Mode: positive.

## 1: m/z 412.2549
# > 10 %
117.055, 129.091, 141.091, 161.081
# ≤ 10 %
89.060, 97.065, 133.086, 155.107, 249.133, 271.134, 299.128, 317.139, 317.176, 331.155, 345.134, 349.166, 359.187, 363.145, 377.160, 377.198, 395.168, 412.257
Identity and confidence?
Likely formula C18H34O9 ([M+NH4]+, ion C18H38NO9+). Confidence 0.99. tR 7.3 min.
Fragment ions: 97.065 = C6H9O+; 117.055 = C5H9O3+; 129.091 = C7H13O2+; 141.091 = C8H13O2+; 161.081 = C7H13O4+; 412.257 = C18H38NO9+ precursor

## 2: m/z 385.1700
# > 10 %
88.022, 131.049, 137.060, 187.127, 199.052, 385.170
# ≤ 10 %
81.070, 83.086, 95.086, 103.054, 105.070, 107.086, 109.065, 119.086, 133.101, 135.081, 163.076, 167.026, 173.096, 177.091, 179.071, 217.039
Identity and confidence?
No annotation. tR 7.5 min.

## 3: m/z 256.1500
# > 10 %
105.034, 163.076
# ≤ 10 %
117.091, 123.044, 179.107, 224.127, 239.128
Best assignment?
No annotation. tR 7.5 min.

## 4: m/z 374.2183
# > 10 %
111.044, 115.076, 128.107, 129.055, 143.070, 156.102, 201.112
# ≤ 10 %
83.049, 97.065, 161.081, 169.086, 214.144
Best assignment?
Tentative composition C18H32NO7+. Confidence 0.84. tR 7.6 min.
Fragment ions: 83.049 = C5H7O+; 111.044 = C6H7O2+; 115.076 = C6H11O2+; 128.107 = C7H14NO+; 129.055 = C6H9O3+; 143.070 = C7H11O3+; 156.102 = C8H14NO2+; 161.081 = C7H13O4+; 169.086 = C9H13O3+; 201.112 = C10H17O4+; 214.144 = C11H20NO3+

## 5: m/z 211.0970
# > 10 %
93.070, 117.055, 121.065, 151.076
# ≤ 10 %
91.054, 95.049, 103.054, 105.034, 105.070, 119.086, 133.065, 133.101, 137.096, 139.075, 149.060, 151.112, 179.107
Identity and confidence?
Ion formula C11H15O4+; adduct and structure open. Class: Phenol ethers. Confidence 1.00. tR 7.6 min.
Fragment ions: 91.054 = C7H7+; 93.070 = C7H9+; 117.055 = C5H9O3+ (loss of C6H6O); 121.065 = C8H9O+ (loss of C3H6O3); 133.065 = C9H9O+ (loss of C2H6O3); 151.076 = C9H11O2+ (loss of C2H4O2)

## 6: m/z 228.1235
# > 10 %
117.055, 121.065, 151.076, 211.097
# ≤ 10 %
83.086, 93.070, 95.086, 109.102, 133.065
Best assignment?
Ion formula C11H18NO4+; adduct and structure open. Class: Phenol ethers. Confidence 1.00. tR 7.6 min.
Fragment ions: 117.055 = C5H9O3+; 121.065 = C8H9O+; 133.065 = C9H9O+ (loss of C2H9NO3); 151.076 = C9H11O2+ (loss of C2H7NO2); 211.097 = C11H15O4+ (loss of NH3)

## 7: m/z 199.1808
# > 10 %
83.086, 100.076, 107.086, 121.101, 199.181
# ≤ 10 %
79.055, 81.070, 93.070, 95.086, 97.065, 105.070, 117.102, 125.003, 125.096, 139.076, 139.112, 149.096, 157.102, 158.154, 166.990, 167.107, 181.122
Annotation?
Likely formula C11H22N2O ([M+H]+, ion C11H23N2O+). Confidence 0.95. tR 7.7 min.
Fragment ions: 79.055 = C6H7+; 81.070 = C6H9+; 83.086 = C6H11+; 93.070 = C7H9+; 100.076 = C5H10NO+ (loss of C6H13N); 107.086 = C8H11+ (loss of C3H12N2O); 117.102 = C5H13N2O+ (loss of C6H10); 121.101 = C9H13+ (loss of C2H10N2O); 125.096 = C8H13O+ (loss of C3H10N2); 139.112 = C9H15O+ (loss of C2H8N2); 199.181 = C11H23N2O+ precursor

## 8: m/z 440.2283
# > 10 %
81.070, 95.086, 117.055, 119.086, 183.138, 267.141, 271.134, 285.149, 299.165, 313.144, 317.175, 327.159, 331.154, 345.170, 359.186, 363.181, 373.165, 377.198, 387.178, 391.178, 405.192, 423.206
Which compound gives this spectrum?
Likely formula C22H30O8 ([M+NH4]+, ion C22H34NO8+). Confidence 0.98. tR 7.7 min.
Fragment ions: 81.070 = C6H9+; 95.086 = C7H11+; 117.055 = C5H9O3+; 119.086 = C9H11+; 183.138 = C11H19O2+; 299.165 = C19H23O3+; 313.144 = C19H21O4+; 317.175 = C19H25O4+; 327.159 = C20H23O4+; 331.154 = C19H23O5+; 345.170 = C20H25O5+ (loss of C2H9NO3); 359.186 = C21H27O5+ (loss of CH7NO3); 363.181 = C20H27O6+ (loss of C2H7NO2); 373.165 = C21H25O6+ (loss of CH9NO2); 377.198 = C21H29O6+ (loss of CH5NO2); 405.192 = C22H29O7+ (loss of H2O + NH3)

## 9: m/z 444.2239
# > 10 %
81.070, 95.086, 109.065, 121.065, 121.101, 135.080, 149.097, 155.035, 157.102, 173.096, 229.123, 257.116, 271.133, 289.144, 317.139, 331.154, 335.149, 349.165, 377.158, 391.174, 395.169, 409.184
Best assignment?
Likely formula C21H30O9 ([M+NH4]+, ion C21H34NO9+). Confidence 0.94. tR 7.7 min.
Fragment ions: 81.070 = C6H9+; 95.086 = C7H11+; 109.065 = C7H9O+; 121.065 = C8H9O+; 121.101 = C9H13+; 135.080 = C9H11O+; 149.097 = C10H13O+; 155.035 = C7H7O4+; 157.102 = C12H13+; 173.096 = C12H13O+; 229.123 = C15H17O2+; 317.139 = C18H21O5+; 331.154 = C19H23O5+; 335.149 = C18H23O6+; 349.165 = C19H25O6+ (loss of C2H9NO3)

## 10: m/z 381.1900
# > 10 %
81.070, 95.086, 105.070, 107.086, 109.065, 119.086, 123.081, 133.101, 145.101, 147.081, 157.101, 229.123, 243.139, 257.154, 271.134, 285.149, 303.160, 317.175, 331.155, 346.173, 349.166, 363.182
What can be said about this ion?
Likely formula C20H28O7 ([M+H]+, ion C20H29O7+). Confidence 0.95. tR 7.7 min.
Fragment ions: 81.070 = C6H9+; 95.086 = C7H11+; 105.070 = C8H9+; 107.086 = C8H11+; 109.065 = C7H9O+; 119.086 = C9H11+; 123.081 = C8H11O+; 133.101 = C10H13+; 145.101 = C11H13+; 147.081 = C10H11O+; 157.101 = C12H13+; 229.123 = C15H17O2+; 243.139 = C16H19O2+; 257.154 = C17H21O2+; 271.134 = C17H19O3+; 285.149 = C18H21O3+ (loss of C2H8O4); 303.160 = C18H23O4+ (loss of C2H6O3); 317.175 = C19H25O4+ (loss of CH2O2 + H2O); 331.155 = C19H23O5+ (loss of CH6O2); 349.166 = C19H25O6+ (loss of CH4O); 363.182 = C20H27O6+ (loss of H2O)

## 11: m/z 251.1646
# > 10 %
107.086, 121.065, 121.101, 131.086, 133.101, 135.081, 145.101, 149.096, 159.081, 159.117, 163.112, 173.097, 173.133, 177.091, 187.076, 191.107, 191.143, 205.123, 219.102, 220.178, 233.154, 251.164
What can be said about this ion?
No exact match. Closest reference: artemisinin, CC1CCC2C(C)C(=O)OC3OC4(C)CCC1C32OO4 ([M+H-H2O]+ 265.1434), shifted by -13.9793 (+H2 -O). Ion formula C15H23O3+. The formula is firmer than the structure. tR 7.8 min.
Fragment ions: 107.086 = C8H11+; 121.065 = C8H9O+; 121.101 = C9H13+; 131.086 = C10H11+; 133.101 = C10H13+; 135.081 = C9H11O+; 145.101 = C11H13+; 149.096 = C10H13O+; 159.117 = C12H15+ (loss of C3H8O3); 163.112 = C11H15O+ (loss of C4H8O2); 173.097 = C12H13O+ (loss of C3H10O2); 173.133 = C13H17+ (loss of C2H6O3); 177.091 = C11H13O2+ (loss of C4H10O); 191.107 = C12H15O2+ (loss of C3H8O); 191.143 = C13H19O+ (loss of C2H4O2); 205.123 = C13H17O2+ (loss of C2H6O); 233.154 = C15H21O2+ (loss of H2O); 251.164 = C15H23O3+ precursor

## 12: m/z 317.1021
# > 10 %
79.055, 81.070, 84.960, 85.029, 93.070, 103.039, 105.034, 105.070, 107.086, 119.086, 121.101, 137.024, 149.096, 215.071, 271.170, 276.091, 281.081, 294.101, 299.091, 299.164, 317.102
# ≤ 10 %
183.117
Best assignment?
Likely formula C17H16O6 ([M+H]+, ion C17H17O6+). Confidence 0.92. tR 7.8 min.
Fragment ions: 79.055 = C6H7+; 81.070 = C6H9+; 85.029 = C4H5O2+; 93.070 = C7H9+; 103.039 = C4H7O3+; 105.034 = C7H5O+; 105.070 = C8H9+; 107.086 = C8H11+; 119.086 = C9H11+; 121.101 = C9H13+; 137.024 = C7H5O3+; 149.096 = C10H13O+; 183.117 = C14H15+; 215.071 = C13H11O3+; 281.081 = C17H13O4+ (loss of 2 H2O); 299.091 = C17H15O5+ (loss of H2O); 317.102 = C17H17O6+ precursor

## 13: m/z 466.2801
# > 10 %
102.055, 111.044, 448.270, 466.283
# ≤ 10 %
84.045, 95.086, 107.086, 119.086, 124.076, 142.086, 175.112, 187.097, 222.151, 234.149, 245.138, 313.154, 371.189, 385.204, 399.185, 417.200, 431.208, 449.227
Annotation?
Ion formula C25H40NO7+; adduct and structure open. Confidence 1.00. tR 7.8 min.
Fragment ions: 84.045 = C4H6NO+; 95.086 = C7H11+; 102.055 = C4H8NO2+; 107.086 = C8H11+; 111.044 = C6H7O2+; 119.086 = C9H11+; 124.076 = C7H10NO+; 142.086 = C7H12NO2+; 175.112 = C12H15O+; 187.097 = C9H15O4+; 234.149 = C14H20NO2+; 245.138 = C12H21O5+; 448.270 = C25H38NO6+ (loss of H2O); 466.283 = C25H40NO7+ precursor

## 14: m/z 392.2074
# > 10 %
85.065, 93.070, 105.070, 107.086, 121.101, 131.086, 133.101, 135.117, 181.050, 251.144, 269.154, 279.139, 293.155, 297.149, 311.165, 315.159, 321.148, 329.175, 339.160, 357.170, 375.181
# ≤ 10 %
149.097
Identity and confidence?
Likely formula C21H26O6 ([M+NH4]+, ion C21H30NO6+). Confidence 0.99. tR 7.9 min.
Fragment ions: 85.065 = C5H9O+; 93.070 = C7H9+; 105.070 = C8H9+; 107.086 = C8H11+; 121.101 = C9H13+; 131.086 = C10H11+; 133.101 = C10H13+; 135.117 = C10H15+; 149.097 = C10H13O+; 181.050 = C9H9O4+; 251.144 = C18H19O+; 269.154 = C18H21O2+; 279.139 = C19H19O2+; 293.155 = C20H21O2+ (loss of CH9NO4); 297.149 = C19H21O3+ (loss of C2H9NO3); 311.165 = C20H23O3+ (loss of CH7NO3); 315.159 = C19H23O4+ (loss of C2H7NO2); 321.148 = C21H21O3+ (loss of H9NO3); 329.175 = C20H25O4+ (loss of CH5NO2); 339.160 = C21H23O4+ (loss of 2 H2O + NH3); 357.170 = C21H25O5+ (loss of H2O + NH3); 375.181 = C21H27O6+ (loss of NH3)

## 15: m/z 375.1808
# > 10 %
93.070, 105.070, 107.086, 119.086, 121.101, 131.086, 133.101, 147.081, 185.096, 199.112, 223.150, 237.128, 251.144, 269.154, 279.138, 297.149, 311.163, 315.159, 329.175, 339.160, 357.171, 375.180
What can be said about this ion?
Ion formula C21H27O6+; adduct and structure open. Confidence 1.00. tR 7.9 min.
Fragment ions: 93.070 = C7H9+; 105.070 = C8H9+; 107.086 = C8H11+; 119.086 = C9H11+; 121.101 = C9H13+; 131.086 = C10H11+; 133.101 = C10H13+; 147.081 = C10H11O+; 185.096 = C13H13O+; 199.112 = C14H15O+; 237.128 = C17H17O+; 251.144 = C18H19O+; 269.154 = C18H21O2+; 279.138 = C19H19O2+ (loss of C2H8O4); 297.149 = C19H21O3+ (loss of C2H6O3); 315.159 = C19H23O4+ (loss of C2H4O2); 329.175 = C20H25O4+ (loss of CH2O2); 339.160 = C21H23O4+ (loss of 2 H2O); 357.171 = C21H25O5+ (loss of H2O); 375.180 = C21H27O6+ precursor

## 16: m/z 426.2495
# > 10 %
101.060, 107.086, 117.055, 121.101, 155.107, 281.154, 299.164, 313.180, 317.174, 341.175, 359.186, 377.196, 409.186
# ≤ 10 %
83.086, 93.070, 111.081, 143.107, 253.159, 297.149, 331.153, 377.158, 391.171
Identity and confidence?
Likely formula C22H32O7 ([M+NH4]+, ion C22H36NO7+). Confidence 0.94. tR 7.9 min.
Fragment ions: 83.086 = C6H11+; 93.070 = C7H9+; 101.060 = C5H9O2+; 107.086 = C8H11+; 111.081 = C7H11O+; 117.055 = C5H9O3+; 121.101 = C9H13+; 143.107 = C8H15O2+; 155.107 = C9H15O2+; 281.154 = C19H21O2+; 297.149 = C19H21O3+; 299.164 = C19H23O3+; 313.180 = C20H25O3+; 317.174 = C19H25O4+; 331.153 = C19H23O5+ (loss of C3H13NO2); 341.175 = C21H25O4+ (loss of CH11NO3); 359.186 = C21H27O5+ (loss of CH9NO2); 377.196 = C21H29O6+ (loss of CH7NO)

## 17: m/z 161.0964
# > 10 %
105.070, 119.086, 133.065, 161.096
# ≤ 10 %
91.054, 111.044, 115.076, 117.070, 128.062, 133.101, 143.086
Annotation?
Ion formula C11H13O+; adduct and structure open. Confidence 1.00. tR 7.9 min.
Fragment ions: 91.054 = C7H7+ (loss of C4H6O); 105.070 = C8H9+ (loss of C3H4O); 119.086 = C9H11+ (loss of C2H2O); 133.065 = C9H9O+ (loss of C2H4); 133.101 = C10H13+ (loss of CO); 143.086 = C11H11+ (loss of H2O); 161.096 = C11H13O+ precursor

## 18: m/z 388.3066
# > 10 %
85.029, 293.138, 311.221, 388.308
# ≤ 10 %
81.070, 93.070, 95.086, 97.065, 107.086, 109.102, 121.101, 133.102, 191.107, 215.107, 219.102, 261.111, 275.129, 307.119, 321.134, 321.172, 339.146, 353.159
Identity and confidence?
Ion formula C21H42NO5+; adduct and structure open. Confidence 0.93. tR 7.9 min.
Fragment ions: 81.070 = C6H9+; 85.029 = C4H5O2+; 93.070 = C7H9+; 95.086 = C7H11+; 97.065 = C6H9O+; 107.086 = C8H11+; 109.102 = C8H13+; 121.101 = C9H13+; 133.102 = C10H13+; 191.107 = C12H15O2+; 311.221 = C18H31O4+ (loss of C3H11NO); 388.308 = C21H42NO5+ precursor

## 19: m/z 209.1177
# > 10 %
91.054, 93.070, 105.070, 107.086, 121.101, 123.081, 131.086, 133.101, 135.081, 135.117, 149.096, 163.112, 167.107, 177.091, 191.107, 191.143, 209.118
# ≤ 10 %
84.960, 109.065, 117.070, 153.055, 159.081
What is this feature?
Ion formula C12H17O3+; adduct and structure open. Confidence 1.00. tR 7.9 min.
Fragment ions: 91.054 = C7H7+; 93.070 = C7H9+; 105.070 = C8H9+; 107.086 = C8H11+; 109.065 = C7H9O+; 117.070 = C9H9+ (loss of C3H8O3); 121.101 = C9H13+ (loss of C3H4O3); 123.081 = C8H11O+ (loss of C4H6O2); 131.086 = C10H11+ (loss of C2H6O3); 133.101 = C10H13+ (loss of C2H4O3); 135.081 = C9H11O+ (loss of C3H6O2); 135.117 = C10H15+ (loss of C2H2O3); 149.096 = C10H13O+ (loss of C2H4O2); 153.055 = C8H9O3+ (loss of C4H8); 159.081 = C11H11O+ (loss of CH6O2); 163.112 = C11H15O+ (loss of CH2O2); 167.107 = C10H15O2+ (loss of C2H2O); 177.091 = C11H13O2+ (loss of CH4O); 191.107 = C12H15O2+ (loss of H2O); 209.118 = C12H17O3+ precursor

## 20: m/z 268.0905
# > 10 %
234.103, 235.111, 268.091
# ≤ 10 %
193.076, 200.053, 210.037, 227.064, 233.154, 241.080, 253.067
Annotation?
Likely formula C15H13N3S ([M+H]+, ion C15H14N3S+). Confidence 0.89. tR 8.0 min.
Fragment ions: 210.037 = C13H8NS+ (loss of C2H6N2); 227.064 = C13H11N2S+ (loss of C2H3N); 234.103 = C15H12N3+ (loss of H2S); 235.111 = C15H13N3+•; 268.091 = C15H14N3S+ precursor

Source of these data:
Source given for the study: environmental samples
Instrument: Q Exactive
Setting: coral reef, Moorea
Extract: solid-phase extraction (PPL)
Material: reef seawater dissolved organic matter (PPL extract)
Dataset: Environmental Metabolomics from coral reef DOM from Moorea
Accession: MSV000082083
